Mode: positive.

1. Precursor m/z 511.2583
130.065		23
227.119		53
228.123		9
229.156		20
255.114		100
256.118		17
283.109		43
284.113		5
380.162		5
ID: Ion C27H35N4O6+, likely [M+H]+ of C27H34N4O6; structure open. Confidence 0.96. RT = 182 s.
Fragment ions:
  m/z 130.065 C9H8N+
  m/z 227.119 C14H15N2O+
  m/z 229.156 C11H21N2O3+
  m/z 255.114 C15H15N2O2+
  m/z 283.109 C16H15N2O3+

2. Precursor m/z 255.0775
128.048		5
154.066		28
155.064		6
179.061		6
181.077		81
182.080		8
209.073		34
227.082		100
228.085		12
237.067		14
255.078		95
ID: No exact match. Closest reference: 11-Hydroxycanthin-6-one, O=c1cccc2c1c1cc[nH]c3ccc(=O)n2c31 ([M+H]+ 237.0659), shifted by +18.0106 (+H2O). (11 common, 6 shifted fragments) Ion formula C14H11N2O3+. Likely change: water added: a hydrated form, or a less dehydrated ion of the same compound. Treat the relationship as a lead only. RT = 190 s.
Fragment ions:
  m/z 128.048 C9H6N+
  m/z 154.066 C11H8N+
  m/z 179.061 C12H7N2+ loss of C2H4O3
  m/z 181.077 C12H9N2+ loss of C2H2O3
  m/z 209.073 C13H9N2O+ loss of CH2O2
  m/z 227.082 C13H11N2O2+ loss of CO
  m/z 237.067 C14H9N2O2+ loss of H2O
  m/z 255.078 C14H11N2O3+ (precursor)

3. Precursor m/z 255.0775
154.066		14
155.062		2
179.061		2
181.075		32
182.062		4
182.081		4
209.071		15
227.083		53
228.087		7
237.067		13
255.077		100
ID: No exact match. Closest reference: 11-Hydroxycanthin-6-one, O=c1cccc2c1c1cc[nH]c3ccc(=O)n2c31 ([M+H]+ 237.0659), shifted by +18.0106 (+H2O). (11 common, 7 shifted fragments) Ion formula C14H11N2O3+. Suggests water added: a hydrated form, or a less dehydrated ion of the same compound. The scaffold is a hypothesis. RT = 191 s.
Fragment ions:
  m/z 154.066 C11H8N+
  m/z 155.062 C10H7N2+
  m/z 179.061 C12H7N2+ loss of C2H4O3
  m/z 181.075 C12H9N2+ loss of C2H2O3
  m/z 209.071 C13H9N2O+ loss of CH2O2
  m/z 227.083 C13H11N2O2+ loss of CO
  m/z 237.067 C14H9N2O2+ loss of H2O
  m/z 255.077 C14H11N2O3+ (precursor)

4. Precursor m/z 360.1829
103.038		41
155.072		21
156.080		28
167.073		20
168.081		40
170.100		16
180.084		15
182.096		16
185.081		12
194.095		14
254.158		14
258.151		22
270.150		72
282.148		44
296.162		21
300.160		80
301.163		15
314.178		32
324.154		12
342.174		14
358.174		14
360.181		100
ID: Ion C20H26NO5+, likely [M+H]+ of C20H25NO5; structure open. Confidence 0.95. RT = 193 s.
Fragment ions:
  m/z 103.038 C4H7O3+
  m/z 156.080 C11H10N+
  m/z 168.081 C12H10N+
  m/z 182.096 C13H12N+
  m/z 185.081 C9H13O4+
  m/z 194.095 C14H12N+
  m/z 258.151 C16H20NO2+
  m/z 270.150 C17H20NO2+ loss of C3H6O3
  m/z 282.148 C18H20NO2+ loss of C2H6O3
  m/z 300.160 C18H22NO3+ loss of C2H4O2
  m/z 342.174 C20H24NO4+ loss of H2O

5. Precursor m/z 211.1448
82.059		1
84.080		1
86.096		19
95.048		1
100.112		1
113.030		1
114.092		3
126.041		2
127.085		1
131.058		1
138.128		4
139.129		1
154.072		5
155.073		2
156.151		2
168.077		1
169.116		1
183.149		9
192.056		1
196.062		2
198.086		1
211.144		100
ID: Composition C11H19N2O2+; not identified further. Class: Carboxylic acids and derivatives. Confidence 0.96. RT = 196 s.
Fragment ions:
  m/z 84.080 C5H10N+
  m/z 86.096 C5H12N+
  m/z 95.048 C6H7O+
  m/z 100.112 C6H14N+
  m/z 114.092 C6H12NO+ loss of C5H7NO
  m/z 127.085 C6H11N2O+ loss of C5H8O
  m/z 138.128 C9H16N+ loss of C2H3NO2
  m/z 183.149 C10H19N2O+ loss of CO
  m/z 211.144 C11H19N2O2+ (precursor)
Possible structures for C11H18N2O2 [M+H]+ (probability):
  Cyclo(proline-leucine), CC(C)CC1NC(=O)C2CCCN2C1=O (10%)
  none of these (90%)

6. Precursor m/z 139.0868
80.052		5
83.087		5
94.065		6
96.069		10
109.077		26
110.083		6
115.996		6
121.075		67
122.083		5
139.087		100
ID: Composition C7H11N2O+; not identified further. Confidence 1.00. RT = 198 s.
Fragment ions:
  m/z 83.087 C6H11+ loss of CN2O
  m/z 94.065 C6H8N+ loss of CH3NO
  m/z 109.077 C6H9N2+ loss of CH2O
  m/z 121.075 C7H9N2+ loss of H2O
  m/z 139.087 C7H11N2O+ (precursor)

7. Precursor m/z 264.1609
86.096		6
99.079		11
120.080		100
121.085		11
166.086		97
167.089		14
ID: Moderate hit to Phe-C6:0, CCCCCC(=O)NC(Cc1ccccc1)C(=O)O; C15H21NO3 as [M+H]+. The formula is firmer than the structure. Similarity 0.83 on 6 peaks. RT = 199 s.
Fragment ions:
  m/z 99.079 C6H11O+
  m/z 120.080 C8H10N+
  m/z 166.086 C9H12NO2+ loss of C6H10O

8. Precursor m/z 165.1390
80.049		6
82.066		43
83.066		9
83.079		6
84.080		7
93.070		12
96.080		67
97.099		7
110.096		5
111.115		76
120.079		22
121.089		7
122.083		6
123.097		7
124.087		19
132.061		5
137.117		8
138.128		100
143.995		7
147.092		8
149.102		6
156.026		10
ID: Ion C10H17N2+, likely [M+H]+ of C10H16N2; structure open. Confidence 0.92. RT = 200 s.
Fragment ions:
  m/z 80.049 C5H6N+ loss of C5H11N
  m/z 82.066 C5H8N+ loss of C5H9N
  m/z 84.080 C5H10N+ loss of C5H7N
  m/z 93.070 C7H9+ loss of C3H8N2
  m/z 96.080 C6H10N+ loss of C4H7N
  m/z 110.096 C7H12N+ loss of C3H5N
  m/z 111.115 C8H15+ loss of C2H2N2
  m/z 120.079 C8H10N+ loss of C2H7N
  m/z 138.128 C9H16N+ loss of HCN
Possible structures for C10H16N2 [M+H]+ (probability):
  2,5-diisocyano-2,5-dimethylhexane, [C-]#[N+]C(C)(C)CCC(C)(C)[N+]#[C-] (30%)
  1,8-diisocyanooctane, [C-]#[N+]CCCCCCCC[N+]#[C-] (15%)
  2,2,5,5-tetramethylhexanedinitrile, CC(C)(C#N)CCC(C)(C)C#N (11%)
  2,5-diisocyano-2,4-dimethylhexane, [C-]#[N+]C(C)C(C)CC(C)(C)[N+]#[C-] (5%)
  none of these (39%)

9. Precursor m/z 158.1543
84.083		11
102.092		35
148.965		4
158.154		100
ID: Ion C9H20NO+, likely [M+H]+ of C9H19NO; structure open. Confidence 0.92. RT = 205 s.
Fragment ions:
  m/z 102.092 C5H12NO+ loss of C4H8
  m/z 158.154 C9H20NO+ (precursor)

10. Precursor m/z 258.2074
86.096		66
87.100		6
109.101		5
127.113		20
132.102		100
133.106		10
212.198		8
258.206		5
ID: Ion C14H28NO3+, likely [M+H]+ of C14H27NO3; structure open. Class: Carboxylic acids and derivatives. Confidence 1.00. RT = 230 s.
Fragment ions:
  m/z 86.096 C5H12N+
  m/z 109.101 C8H13+
  m/z 127.113 C8H15O+
  m/z 132.102 C6H14NO2+
  m/z 258.206 C14H28NO3+ (precursor)
Possible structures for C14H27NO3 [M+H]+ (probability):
  Leu-C8:0, CCCCCCCC(=O)NC(CC(C)C)C(=O)O (14%)
  3-methyl-2-(octanoylamino)pentanoic acid, CCCCCCCC(=O)NC(C(=O)O)C(C)CC (in silico) (6%)
  none of these (80%)

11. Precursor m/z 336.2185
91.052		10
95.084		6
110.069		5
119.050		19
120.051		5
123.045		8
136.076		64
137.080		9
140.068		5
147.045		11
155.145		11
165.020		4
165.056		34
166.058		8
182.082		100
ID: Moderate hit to C10:0 N-Acyl Tyrosine, CCCCCCCCCC(=O)NC(Cc1ccc(O)cc1)C(=O)O; C19H29NO4 as [M+H]+. The formula is firmer than the structure. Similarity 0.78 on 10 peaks. RT = 230 s.
Fragment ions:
  m/z 95.084 C7H11+
  m/z 119.050 C8H7O+
  m/z 123.045 C7H7O2+
  m/z 136.076 C8H10NO+
  m/z 147.045 C9H7O2+
  m/z 165.056 C9H9O3+
  m/z 182.082 C9H12NO3+

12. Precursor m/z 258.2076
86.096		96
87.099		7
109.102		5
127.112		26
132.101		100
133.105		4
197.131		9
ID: Ion C14H28NO3+, likely [M+H]+ of C14H27NO3; structure open. Confidence 0.97. RT = 231 s.
Fragment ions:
  m/z 86.096 C5H12N+
  m/z 109.102 C8H13+
  m/z 127.112 C8H15O+
  m/z 132.101 C6H14NO2+
Possible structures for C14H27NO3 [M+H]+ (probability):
  Leu-C8:0, CCCCCCCC(=O)NC(CC(C)C)C(=O)O (14%)
  3-methyl-2-(octanoylamino)pentanoic acid, CCCCCCCC(=O)NC(C(=O)O)C(C)CC (in silico) (6%)
  none of these (80%)

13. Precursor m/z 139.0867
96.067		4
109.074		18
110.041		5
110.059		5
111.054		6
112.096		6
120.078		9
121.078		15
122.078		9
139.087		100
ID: Ion C7H11N2O+, likely [M+H]+ of C7H10N2O; structure open. Confidence 0.92. RT = 231 s.
Fragment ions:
  m/z 109.074 C6H9N2+ loss of CH2O
  m/z 110.059 C6H8NO+ loss of CH3N
  m/z 111.054 C5H7N2O+ loss of C2H4
  m/z 121.078 C7H9N2+ loss of H2O
  m/z 139.087 C7H11N2O+ (precursor)
Possible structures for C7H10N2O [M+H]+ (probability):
  (3-amino-2-methyl-4-pyridinyl)methanol, Cc1nccc(CO)c1N (14%)
  4,4a,5,8-tetrahydro-2H-pyrido[2,3-d][1,3]oxazine, C1=CNC2=NCOCC2C1 (6%)
  (2,5-dimethylpyrimidin-4-yl)methanol, Cc1ncc(C)c(CO)n1 (4%)
  none of these (76%)

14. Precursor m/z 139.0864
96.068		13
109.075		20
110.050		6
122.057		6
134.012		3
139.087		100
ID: Ion C7H11N2O+, likely [M+H]+ of C7H10N2O; structure open. Confidence 0.92. RT = 264 s.
Fragment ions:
  m/z 109.075 C6H9N2+ loss of CH2O
  m/z 139.087 C7H11N2O+ (precursor)
Possible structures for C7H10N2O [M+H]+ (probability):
  5-methoxybenzene-1,3-diamine, COc1cc(N)cc(N)c1 (10%)
  2-[methyl(1H-pyrrol-2-yl)amino]acetaldehyde, CN(CC=O)c1ccc[nH]1 (3%)
  none of these (87%)

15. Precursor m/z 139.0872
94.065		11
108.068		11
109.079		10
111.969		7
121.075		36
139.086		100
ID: Ion C7H11N2O+, likely [M+H]+ of C7H10N2O; structure open. Confidence 0.96. RT = 265 s.
Fragment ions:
  m/z 94.065 C6H8N+ loss of CH3NO
  m/z 121.075 C7H9N2+ loss of H2O
  m/z 139.086 C7H11N2O+ (precursor)
Possible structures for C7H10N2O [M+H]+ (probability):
  2-(2-amino-4-pyridinyl)ethanol, Nc1cc(CCO)ccn1 (28%)
  2-(2-methylidene-1H-pyrazin-3-yl)ethanol, C=C1NC=CN=C1CCO (12%)
  2-(6-methylpyrazin-2-yl)ethanol, Cc1cncc(CCO)n1 (7%)
  none of these (53%)

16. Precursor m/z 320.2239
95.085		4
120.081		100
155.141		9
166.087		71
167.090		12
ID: [M+H]+ of Phe-C10:0 (C19H29NO3); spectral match. C(CCCCCCCC)C(=O)NC(Cc1ccccc1)C(=O)O. RT = 275 s.
Fragment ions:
  m/z 95.085 C7H11+
  m/z 120.081 C8H10N+ phenylalanine immonium
  m/z 155.141 C10H19O+ from *C(=O)CCCCCCCCC
  m/z 166.087 C9H12NO2+ from *NC(Cc1ccccc1)C(=O)O

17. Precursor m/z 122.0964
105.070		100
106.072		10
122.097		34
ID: Composition C8H12N+; not identified further. Confidence 1.00. RT = 292 s.
Fragment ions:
  m/z 105.070 C8H9+ loss of NH3
  m/z 122.097 C8H12N+ (precursor)

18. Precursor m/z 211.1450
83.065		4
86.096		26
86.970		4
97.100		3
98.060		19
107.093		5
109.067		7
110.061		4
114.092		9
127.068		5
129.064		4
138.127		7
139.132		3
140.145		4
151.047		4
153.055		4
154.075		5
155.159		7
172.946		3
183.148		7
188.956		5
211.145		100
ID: Composition C11H19N2O2+; not identified further. Confidence 0.92. RT = 312 s.
Fragment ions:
  m/z 86.096 C5H12N+
  m/z 97.100 C7H13+
  m/z 98.060 C5H8NO+
  m/z 110.061 C6H8NO+
  m/z 114.092 C6H12NO+ loss of C5H7NO
  m/z 138.127 C9H16N+ loss of C2H3NO2
  m/z 140.145 C9H18N+ loss of C2HNO2
  m/z 183.148 C10H19N2O+ loss of CO
  m/z 211.145 C11H19N2O2+ (precursor)
Possible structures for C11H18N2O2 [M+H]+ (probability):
  Cyclo(proline-leucine), CC(C)CC1NC(=O)C2CCCN2C1=O (34%)
  none of these (66%)

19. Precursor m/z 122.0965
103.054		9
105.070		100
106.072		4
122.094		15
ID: Composition C8H12N+; not identified further. Confidence 1.00. RT = 323 s.
Fragment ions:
  m/z 105.070 C8H9+ loss of NH3

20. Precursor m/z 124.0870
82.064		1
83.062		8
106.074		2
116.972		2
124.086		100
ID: Composition C6H10N3+; not identified further. Confidence 0.97. RT = 343 s.
Fragment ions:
  m/z 82.064 C5H8N+ loss of CH2N2
  m/z 83.062 C4H7N2+ loss of C2H3N
  m/z 124.086 C6H10N3+ (precursor)

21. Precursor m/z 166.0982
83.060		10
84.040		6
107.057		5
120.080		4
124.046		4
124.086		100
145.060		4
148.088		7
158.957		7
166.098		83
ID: Ion C8H12N3O+, likely [M+H]+ of C8H11N3O; structure open. Class: Organonitrogen compounds. Confidence 0.94. RT = 426 s.
Fragment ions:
  m/z 83.060 C4H7N2+ loss of C4H5NO
  m/z 124.086 C6H10N3+ loss of C2H2O
  m/z 148.088 C8H10N3+ loss of H2O
  m/z 166.098 C8H12N3O+ (precursor)
Possible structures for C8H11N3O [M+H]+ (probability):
  N-(4,6-dimethylpyrimidin-2-yl)acetamide, CC(=O)Nc1nc(C)cc(C)n1 (5%)
  N-(2,5-dimethylpyrimidin-4-yl)acetamide, CC(=O)Nc1nc(C)ncc1C (in silico) (5%)
  none of these (90%)

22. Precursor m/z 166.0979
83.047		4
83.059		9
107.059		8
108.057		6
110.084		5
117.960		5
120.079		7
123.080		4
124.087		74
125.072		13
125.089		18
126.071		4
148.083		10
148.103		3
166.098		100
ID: Ion C8H12N3O+, likely [M+H]+ of C8H11N3O; structure open. Class: Organonitrogen compounds. Confidence 0.95. RT = 459 s.
Fragment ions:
  m/z 83.059 C4H7N2+ loss of C4H5NO
  m/z 107.059 C6H7N2+ loss of C2H5NO
  m/z 124.087 C6H10N3+ loss of C2H2O
  m/z 125.072 C6H9N2O+ loss of C2H3N
  m/z 166.098 C8H12N3O+ (precursor)
Possible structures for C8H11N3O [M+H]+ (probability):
  N-(4,6-dimethylpyrimidin-2-yl)acetamide, CC(=O)Nc1nc(C)cc(C)n1 (5%)
  N-(2,5-dimethylpyrimidin-4-yl)acetamide, CC(=O)Nc1nc(C)ncc1C (in silico) (5%)
  none of these (90%)

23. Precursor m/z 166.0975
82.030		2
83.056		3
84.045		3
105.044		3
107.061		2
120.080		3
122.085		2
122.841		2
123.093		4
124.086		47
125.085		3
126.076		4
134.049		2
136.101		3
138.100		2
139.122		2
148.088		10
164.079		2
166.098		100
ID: Ion C8H12N3O+, likely [M+H]+ of C8H11N3O; structure open. Confidence 0.80. RT = 521 s.
Fragment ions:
  m/z 82.030 C4H4NO+ loss of C4H8N2
  m/z 84.045 C4H6NO+ loss of C4H6N2
  m/z 105.044 C6H5N2+ loss of C2H7NO
  m/z 107.061 C6H7N2+ loss of C2H5NO
  m/z 123.093 C7H11N2+ loss of HNCO
  m/z 124.086 C6H10N3+ loss of C2H2O
  m/z 148.088 C8H10N3+ loss of H2O
  m/z 166.098 C8H12N3O+ (precursor)
Possible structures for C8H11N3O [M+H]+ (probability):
  N-(2,4-diaminophenyl)acetamide, CC(=O)Nc1ccc(N)cc1N (6%)
  CC(=O)Nc1ccc(C)c(N)n1 (in silico) (5%)
  CC(=O)Nc1nc(N)ccc1C (in silico) (4%)
  CC(=O)Nc1cc(C)cc(N)n1 (in silico) (4%)
  none of these (81%)

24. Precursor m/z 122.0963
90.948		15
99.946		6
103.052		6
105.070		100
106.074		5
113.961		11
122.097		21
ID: Composition C8H12N+; not identified further. Class: Benzene and substituted derivatives. Confidence 0.98. RT = 622 s.
Fragment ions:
  m/z 105.070 C8H9+ loss of NH3
  m/z 122.097 C8H12N+ (precursor)

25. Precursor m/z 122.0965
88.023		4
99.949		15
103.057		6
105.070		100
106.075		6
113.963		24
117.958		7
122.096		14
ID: Composition C8H12N+; not identified further. Class: Benzene and substituted derivatives. Confidence 0.98. RT = 623 s.
Fragment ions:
  m/z 105.070 C8H9+ loss of NH3
  m/z 122.096 C8H12N+ (precursor)

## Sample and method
Organism: Escherichia coli
Mass spectrometer: maXis 4G
Material: culture supernatant
Extract: solid-phase extraction, methanol eluate
Medium: tryptic soy broth
Title: AMG Bloom Attack
Accession: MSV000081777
